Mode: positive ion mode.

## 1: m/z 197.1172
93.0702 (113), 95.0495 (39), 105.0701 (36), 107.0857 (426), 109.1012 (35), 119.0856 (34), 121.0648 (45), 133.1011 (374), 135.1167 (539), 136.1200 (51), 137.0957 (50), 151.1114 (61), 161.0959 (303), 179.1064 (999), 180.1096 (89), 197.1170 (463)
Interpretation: Neutral losses: H2O (water) to 179.1064, H4O2 (two waters) to 161.0959. Loliolide, C11H16O3, [M+H]+, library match (level 2). SMILES CC1(C)CC(O)CC2(C)OC(=O)C=C12. Belongs to Organoheterocyclic compounds > Benzofurans. tR 2.3 min.

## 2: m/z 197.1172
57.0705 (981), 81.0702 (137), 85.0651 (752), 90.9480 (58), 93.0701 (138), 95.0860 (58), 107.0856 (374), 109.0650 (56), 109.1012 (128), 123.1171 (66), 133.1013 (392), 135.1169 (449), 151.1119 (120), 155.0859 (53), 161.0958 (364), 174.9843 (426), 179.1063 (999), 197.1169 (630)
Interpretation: Losses: H2O (water) to 179.1063. Tentative: Loliolide (C11H16O3, [M+H]+), CC1(C)CC(O)CC2(C)OC(=O)C=C12, or a close isomer. (Organoheterocyclic compounds / Benzofurans). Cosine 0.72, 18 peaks. tR 2.7 min.

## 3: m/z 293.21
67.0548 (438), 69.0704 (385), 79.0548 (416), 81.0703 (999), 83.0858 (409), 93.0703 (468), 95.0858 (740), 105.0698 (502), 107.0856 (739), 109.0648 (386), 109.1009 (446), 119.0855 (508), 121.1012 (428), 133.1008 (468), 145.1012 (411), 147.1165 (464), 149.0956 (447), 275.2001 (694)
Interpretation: Assigned ions: 95.0858 C7H11+, 81.0703 C6H9+. [M+H-H2O]+ of FA 18:3;O2, C18H30O4; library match, given at the level the spectrum supports. Belongs to fatty acid. tR 3.3 min.

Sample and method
Organism or sample type: Euphorbiaceae
MS platform: Q-Exactive Plus
Preparation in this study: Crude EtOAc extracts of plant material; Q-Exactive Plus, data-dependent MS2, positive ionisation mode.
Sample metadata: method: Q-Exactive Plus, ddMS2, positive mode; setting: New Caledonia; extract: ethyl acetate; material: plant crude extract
Study: New Caledonian Euphorbiaceae part1
